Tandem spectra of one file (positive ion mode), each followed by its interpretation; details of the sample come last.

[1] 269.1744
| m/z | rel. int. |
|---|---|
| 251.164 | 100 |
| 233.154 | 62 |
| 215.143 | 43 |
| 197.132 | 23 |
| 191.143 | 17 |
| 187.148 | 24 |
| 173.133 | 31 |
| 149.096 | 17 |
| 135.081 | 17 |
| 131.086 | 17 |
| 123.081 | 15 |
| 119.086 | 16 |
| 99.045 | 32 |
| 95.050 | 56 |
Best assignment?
The ion is C15H25O4+. Observed at 7.4 min.
Peak assignments: 95.050 C6H7O+ | 99.045 C5H7O2+ | 119.086 C9H11+ | 123.081 C8H11O+ | 131.086 C10H11+ | 135.081 C9H11O+ | 149.096 C10H13O+ | 173.133 C13H17+ | 187.148 C14H19+ | 191.143 C13H19O+ | 197.132 C15H17+ | 215.143 C15H19O+ | 233.154 C15H21O2+ | 251.164 C15H23O3+

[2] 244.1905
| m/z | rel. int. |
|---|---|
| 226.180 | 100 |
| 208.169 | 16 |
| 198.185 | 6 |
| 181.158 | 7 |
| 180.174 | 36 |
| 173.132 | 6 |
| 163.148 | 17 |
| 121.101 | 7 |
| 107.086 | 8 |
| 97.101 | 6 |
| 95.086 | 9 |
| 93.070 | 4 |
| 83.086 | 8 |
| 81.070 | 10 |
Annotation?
Likely formula C13H25NO3 ([M+H]+, ion C13H26NO3+). Observed at 7.4 min.
Peak assignments: 81.070 C6H9+ | 83.086 C6H11+ | 93.070 C7H9+ | 95.086 C7H11+ | 97.101 C7H13+ | 107.086 C8H11+ | 163.148 C12H19+ | 173.132 C13H17+ | 180.174 C12H22N+ | 181.158 C12H21O+ | 198.185 C12H24NO+ | 208.169 C13H22NO+ | 226.180 C13H24NO2+
Structure candidates for C13H25NO3 [M+H]+, most likely first: 13-amino-13-oxotridecanoic acid, NC(=O)CCCCCCCCCCCC(=O)O (in silico) (21%) | none of these (79%)

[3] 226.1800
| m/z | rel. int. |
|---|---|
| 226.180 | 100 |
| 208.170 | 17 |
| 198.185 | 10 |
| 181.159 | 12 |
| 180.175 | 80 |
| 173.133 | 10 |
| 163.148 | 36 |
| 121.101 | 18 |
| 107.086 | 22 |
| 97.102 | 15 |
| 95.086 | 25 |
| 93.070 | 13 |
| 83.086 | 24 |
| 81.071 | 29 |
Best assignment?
Level 3: related to the [M+H-H2O]+ ion of Brassylic acid, O=C(O)CCCCCCCCCCCC(=O)O, with +HN -O (-0.9840 Da). Ion formula C13H24NO2+. Suggests O replaced by NH (such as acid to amide). The formula is firmer than the structure. Possibly an in-source product of scan 2. Observed at 7.4 min.
Peak assignments: 81.071 C6H9+ | 83.086 C6H11+ | 93.070 C7H9+ | 95.086 C7H11+ | 97.102 C7H13+ | 107.086 C8H11+ | 163.148 C12H19+ | 173.133 C13H17+ | 180.175 C12H22N+ | 181.159 C12H21O+ | 208.170 C13H22NO+ | 226.180 precursor

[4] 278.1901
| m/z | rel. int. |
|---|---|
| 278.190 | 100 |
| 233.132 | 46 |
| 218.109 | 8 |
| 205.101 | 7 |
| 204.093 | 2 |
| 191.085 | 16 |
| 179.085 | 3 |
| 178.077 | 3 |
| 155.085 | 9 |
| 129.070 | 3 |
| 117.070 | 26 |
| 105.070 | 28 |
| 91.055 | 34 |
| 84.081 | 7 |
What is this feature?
The ion is C20H24N+. Likely class: Dibenzocycloheptenes. Observed at 7.4 min.
Peak assignments: 84.081 C5H10N+ | 91.055 C7H7+ | 105.070 C8H9+ | 117.070 C9H9+ | 129.070 C10H9+ | 155.085 C12H11+ | 179.085 C14H11+ | 191.085 C15H11+ | 205.101 C16H13+ | 218.109 C17H14+• | 233.132 C18H17+ | 278.190 precursor

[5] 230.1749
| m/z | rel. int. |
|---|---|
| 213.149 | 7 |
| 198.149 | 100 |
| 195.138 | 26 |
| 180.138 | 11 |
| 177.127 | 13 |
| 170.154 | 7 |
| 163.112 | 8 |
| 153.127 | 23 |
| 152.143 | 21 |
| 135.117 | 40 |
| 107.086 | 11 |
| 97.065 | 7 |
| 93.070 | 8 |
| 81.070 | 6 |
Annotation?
The ion is C12H24NO3+. Observed at 7.4 min.
Peak assignments: 81.070 C6H9+ | 93.070 C7H9+ | 97.065 C6H9O+ | 107.086 C8H11+ | 135.117 C10H15+ | 152.143 C10H18N+ | 153.127 C10H17O+ | 163.112 C11H15O+ | 170.154 C10H20NO+ | 177.127 C12H17O+ | 180.138 C11H18NO+ | 195.138 C12H19O2+ | 198.149 C11H20NO2+ | 213.149 C12H21O3+

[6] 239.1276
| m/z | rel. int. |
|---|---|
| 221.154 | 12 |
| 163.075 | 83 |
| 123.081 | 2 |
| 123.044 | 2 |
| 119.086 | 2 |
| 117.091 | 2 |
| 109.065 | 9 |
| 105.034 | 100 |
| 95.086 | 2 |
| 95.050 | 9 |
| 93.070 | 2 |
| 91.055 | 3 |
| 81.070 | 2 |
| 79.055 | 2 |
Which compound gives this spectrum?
Likely formula C13H18O4 ([M+H]+, ion C13H19O4+). Likely class: Benzene and substituted derivatives. Observed at 7.5 min.
Peak assignments: 95.050 C6H7O+ | 105.034 C7H5O+ | 109.065 C7H9O+ | 163.075 C10H11O2+

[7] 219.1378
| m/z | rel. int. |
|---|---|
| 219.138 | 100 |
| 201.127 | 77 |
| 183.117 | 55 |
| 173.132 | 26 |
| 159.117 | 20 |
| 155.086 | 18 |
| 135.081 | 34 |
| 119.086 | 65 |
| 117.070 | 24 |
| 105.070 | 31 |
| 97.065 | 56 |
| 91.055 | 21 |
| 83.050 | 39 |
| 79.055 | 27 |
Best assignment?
The ion is C14H19O2+. Observed at 7.7 min.
Peak assignments: 79.055 C6H7+ | 83.050 C5H7O+ | 91.055 C7H7+ | 97.065 C6H9O+ | 105.070 C8H9+ | 117.070 C9H9+ | 119.086 C9H11+ | 135.081 C9H11O+ | 155.086 C12H11+ | 159.117 C12H15+ | 173.132 C13H17+ | 183.117 C14H15+ | 201.127 C14H17O+ | 219.138 precursor

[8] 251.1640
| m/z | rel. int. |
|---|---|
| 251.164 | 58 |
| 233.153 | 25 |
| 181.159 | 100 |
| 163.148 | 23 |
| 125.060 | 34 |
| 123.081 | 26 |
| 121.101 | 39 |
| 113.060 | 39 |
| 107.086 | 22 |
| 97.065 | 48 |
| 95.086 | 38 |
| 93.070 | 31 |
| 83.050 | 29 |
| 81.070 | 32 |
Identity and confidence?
The ion is C15H23O3+. Observed at 7.7 min.
Peak assignments: 81.070 C6H9+ | 83.050 C5H7O+ | 93.070 C7H9+ | 95.086 C7H11+ | 97.065 C6H9O+ | 107.086 C8H11+ | 113.060 C6H9O2+ | 123.081 C8H11O+ | 125.060 C7H9O2+ | 163.148 C12H19+ | 181.159 C12H21O+ | 233.153 C15H21O2+ | 251.164 precursor

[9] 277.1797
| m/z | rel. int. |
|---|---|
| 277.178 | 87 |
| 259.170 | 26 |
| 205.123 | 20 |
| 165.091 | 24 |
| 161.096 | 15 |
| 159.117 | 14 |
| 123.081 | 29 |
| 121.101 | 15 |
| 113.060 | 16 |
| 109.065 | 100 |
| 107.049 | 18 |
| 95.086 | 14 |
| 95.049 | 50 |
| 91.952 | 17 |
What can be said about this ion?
The ion is C17H25O3+. Observed at 7.7 min.
Peak assignments: 95.049 C6H7O+ | 95.086 C7H11+ | 107.049 C7H7O+ | 109.065 C7H9O+ | 113.060 C6H9O2+ | 123.081 C8H11O+ | 159.117 C12H15+ | 161.096 C11H13O+ | 165.091 C10H13O2+ | 205.123 C13H17O2+ | 259.170 C17H23O2+ | 277.178 precursor

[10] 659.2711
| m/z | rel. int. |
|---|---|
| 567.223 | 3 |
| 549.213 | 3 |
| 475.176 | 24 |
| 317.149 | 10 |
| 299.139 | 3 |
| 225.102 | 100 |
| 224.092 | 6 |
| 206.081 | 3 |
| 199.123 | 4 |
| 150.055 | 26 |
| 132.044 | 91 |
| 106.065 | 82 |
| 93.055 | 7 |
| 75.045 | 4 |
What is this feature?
Likely formula C35H38N4O9 ([M+H]+, ion C35H39N4O9+). Observed at 7.7 min.
Peak assignments: 75.045 C3H7O2+ | 93.055 C3H9O3+ | 106.065 C7H8N+ | 132.044 C8H6NO+ | 150.055 C8H8NO2+ | 224.092 C11H14NO4+ | 225.102 C14H13N2O+ | 317.149 C17H21N2O4+ | 475.176 C28H27O7+
Structure candidates for C35H38N4O9 [M+H]+, most likely first: O=C(Nc1ccc(Cc2ccc(NC(=O)OCC(O)CO)cc2)cc1)Nc1ccc(Cc2ccc(NC(=O)OCC(O)CO)cc2)cc1 (in silico) (20%) | none of these (80%)

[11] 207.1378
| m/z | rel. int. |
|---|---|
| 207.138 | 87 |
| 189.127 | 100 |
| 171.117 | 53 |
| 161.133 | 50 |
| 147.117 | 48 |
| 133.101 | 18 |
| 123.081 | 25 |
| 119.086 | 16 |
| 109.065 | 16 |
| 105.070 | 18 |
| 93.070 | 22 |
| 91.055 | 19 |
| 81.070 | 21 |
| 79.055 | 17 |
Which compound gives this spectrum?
The ion is C13H19O2+. Possibly formed in the source. Observed at 7.8 min.
Peak assignments: 79.055 C6H7+ | 81.070 C6H9+ | 91.055 C7H7+ | 93.070 C7H9+ | 105.070 C8H9+ | 109.065 C7H9O+ | 119.086 C9H11+ | 123.081 C8H11O+ | 133.101 C10H13+ | 147.117 C11H15+ | 161.133 C12H17+ | 171.117 C13H15+ | 189.127 C13H17O+ | 207.138 precursor

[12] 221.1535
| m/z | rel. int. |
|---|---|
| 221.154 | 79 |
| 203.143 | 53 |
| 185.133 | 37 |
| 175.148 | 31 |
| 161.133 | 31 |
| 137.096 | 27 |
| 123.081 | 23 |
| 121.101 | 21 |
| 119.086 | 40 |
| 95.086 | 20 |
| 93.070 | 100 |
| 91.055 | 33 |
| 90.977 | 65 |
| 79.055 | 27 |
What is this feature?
The ion is C14H21O2+. Observed at 8.1 min.
Peak assignments: 79.055 C6H7+ | 91.055 C7H7+ | 93.070 C7H9+ | 95.086 C7H11+ | 119.086 C9H11+ | 123.081 C8H11O+ | 137.096 C9H13O+ | 161.133 C12H17+ | 175.148 C13H19+ | 185.133 C14H17+ | 203.143 C14H19O+ | 221.154 precursor

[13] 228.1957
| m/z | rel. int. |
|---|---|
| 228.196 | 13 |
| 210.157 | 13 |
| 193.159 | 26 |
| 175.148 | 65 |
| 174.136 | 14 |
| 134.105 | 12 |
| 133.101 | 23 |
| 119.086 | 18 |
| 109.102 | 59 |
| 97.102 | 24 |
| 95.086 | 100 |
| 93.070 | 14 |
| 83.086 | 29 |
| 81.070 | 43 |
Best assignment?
The ion is C13H26NO2+. Observed at 8.1 min.
Peak assignments: 81.070 C6H9+ | 83.086 C6H11+ | 93.070 C7H9+ | 95.086 C7H11+ | 97.102 C7H13+ | 109.102 C8H13+ | 119.086 C9H11+ | 133.101 C10H13+ | 175.148 C13H19+ | 193.159 C13H21O+ | 228.196 precursor

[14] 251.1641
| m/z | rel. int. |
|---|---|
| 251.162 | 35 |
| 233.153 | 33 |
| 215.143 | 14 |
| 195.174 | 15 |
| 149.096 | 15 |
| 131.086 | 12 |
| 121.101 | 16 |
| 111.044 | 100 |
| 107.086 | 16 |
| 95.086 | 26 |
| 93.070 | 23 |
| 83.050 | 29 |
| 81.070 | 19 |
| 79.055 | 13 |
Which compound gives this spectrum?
The ion is C15H23O3+. Possibly formed in the source. Observed at 8.1 min.
Peak assignments: 79.055 C6H7+ | 81.070 C6H9+ | 83.050 C5H7O+ | 93.070 C7H9+ | 95.086 C7H11+ | 107.086 C8H11+ | 111.044 C6H7O2+ | 131.086 C10H11+ | 149.096 C10H13O+ | 195.174 C13H23O+ | 215.143 C15H19O+ | 233.153 C15H21O2+ | 251.162 precursor

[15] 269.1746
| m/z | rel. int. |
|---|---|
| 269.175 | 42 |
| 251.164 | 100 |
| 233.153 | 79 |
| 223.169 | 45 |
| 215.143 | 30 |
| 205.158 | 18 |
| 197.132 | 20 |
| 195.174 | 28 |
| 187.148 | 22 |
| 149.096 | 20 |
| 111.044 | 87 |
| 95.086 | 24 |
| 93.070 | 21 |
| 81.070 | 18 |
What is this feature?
The ion is C15H25O4+. Observed at 8.1 min.
Peak assignments: 81.070 C6H9+ | 93.070 C7H9+ | 95.086 C7H11+ | 111.044 C6H7O2+ | 149.096 C10H13O+ | 187.148 C14H19+ | 195.174 C13H23O+ | 197.132 C15H17+ | 205.158 C14H21O+ | 215.143 C15H19O+ | 223.169 C14H23O2+ | 233.153 C15H21O2+ | 251.164 C15H23O3+ | 269.175 precursor

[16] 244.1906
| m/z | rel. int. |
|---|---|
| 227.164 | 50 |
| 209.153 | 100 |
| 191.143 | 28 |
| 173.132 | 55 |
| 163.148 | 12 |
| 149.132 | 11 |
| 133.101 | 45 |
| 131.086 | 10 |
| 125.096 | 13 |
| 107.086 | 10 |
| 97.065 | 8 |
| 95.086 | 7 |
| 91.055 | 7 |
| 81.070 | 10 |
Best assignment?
Likely formula C13H22O3 ([M+NH4]+, ion C13H26NO3+). Observed at 8.2 min.
Peak assignments: 81.070 C6H9+ | 91.055 C7H7+ | 95.086 C7H11+ | 97.065 C6H9O+ | 107.086 C8H11+ | 125.096 C8H13O+ | 131.086 C10H11+ | 133.101 C10H13+ | 149.132 C11H17+ | 163.148 C12H19+ | 173.132 C13H17+ | 191.143 C13H19O+ | 209.153 C13H21O2+ | 227.164 C13H23O3+
Structure candidates for C13H22O3 [M+NH4]+, most likely first: tridecane-2,7,12-trione, CC(=O)CCCCC(=O)CCCCC(C)=O (28%) | none of these (72%)

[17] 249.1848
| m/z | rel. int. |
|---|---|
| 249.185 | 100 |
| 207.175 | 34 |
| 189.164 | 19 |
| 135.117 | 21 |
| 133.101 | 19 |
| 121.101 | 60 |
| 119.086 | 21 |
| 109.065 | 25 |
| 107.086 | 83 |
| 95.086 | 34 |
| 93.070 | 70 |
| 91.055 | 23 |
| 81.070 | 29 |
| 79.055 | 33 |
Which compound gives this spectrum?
The ion is C16H25O2+. Observed at 8.4 min.
Peak assignments: 79.055 C6H7+ | 81.070 C6H9+ | 91.055 C7H7+ | 93.070 C7H9+ | 95.086 C7H11+ | 107.086 C8H11+ | 109.065 C7H9O+ | 119.086 C9H11+ | 133.101 C10H13+ | 135.117 C10H15+ | 189.164 C14H21+ | 207.175 C14H23O+ | 249.185 precursor

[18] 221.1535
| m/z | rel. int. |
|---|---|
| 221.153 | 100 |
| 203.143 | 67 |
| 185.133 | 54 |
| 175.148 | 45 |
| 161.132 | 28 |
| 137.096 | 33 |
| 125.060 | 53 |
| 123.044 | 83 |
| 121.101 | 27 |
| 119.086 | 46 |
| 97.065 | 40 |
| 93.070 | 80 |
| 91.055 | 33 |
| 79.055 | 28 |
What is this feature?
The ion is C14H21O2+. Observed at 8.6 min.
Peak assignments: 79.055 C6H7+ | 91.055 C7H7+ | 93.070 C7H9+ | 97.065 C6H9O+ | 119.086 C9H11+ | 123.044 C7H7O2+ | 125.060 C7H9O2+ | 137.096 C9H13O+ | 161.132 C12H17+ | 175.148 C13H19+ | 185.133 C14H17+ | 203.143 C14H19O+ | 221.153 precursor

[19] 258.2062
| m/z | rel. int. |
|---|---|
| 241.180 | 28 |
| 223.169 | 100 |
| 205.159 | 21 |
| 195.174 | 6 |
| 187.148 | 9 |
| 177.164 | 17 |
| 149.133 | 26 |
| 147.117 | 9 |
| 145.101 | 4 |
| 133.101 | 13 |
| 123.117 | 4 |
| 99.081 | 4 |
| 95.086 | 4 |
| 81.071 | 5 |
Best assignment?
Likely formula C14H24O3 ([M+NH4]+, ion C14H28NO3+). Observed at 8.8 min.
Peak assignments: 81.071 C6H9+ | 95.086 C7H11+ | 99.081 C6H11O+ | 123.117 C9H15+ | 133.101 C10H13+ | 145.101 C11H13+ | 147.117 C11H15+ | 149.133 C11H17+ | 177.164 C13H21+ | 187.148 C14H19+ | 195.174 C13H23O+ | 205.159 C14H21O+ | 223.169 C14H23O2+ | 241.180 C14H25O3+

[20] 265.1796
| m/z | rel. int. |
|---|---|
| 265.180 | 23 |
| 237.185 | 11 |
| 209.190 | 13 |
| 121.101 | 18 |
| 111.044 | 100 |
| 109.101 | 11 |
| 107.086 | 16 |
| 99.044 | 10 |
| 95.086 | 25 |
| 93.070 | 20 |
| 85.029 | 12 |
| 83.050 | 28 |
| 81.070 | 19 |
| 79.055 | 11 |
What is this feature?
The ion is C16H25O3+. Observed at 8.8 min.
Peak assignments: 79.055 C6H7+ | 81.070 C6H9+ | 83.050 C5H7O+ | 85.029 C4H5O2+ | 93.070 C7H9+ | 95.086 C7H11+ | 99.044 C5H7O2+ | 107.086 C8H11+ | 109.101 C8H13+ | 111.044 C6H7O2+ | 209.190 C14H25O+ | 237.185 C15H25O2+ | 265.180 precursor

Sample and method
Mass spectrometer: Q Exactive
Run type: blank
Dataset: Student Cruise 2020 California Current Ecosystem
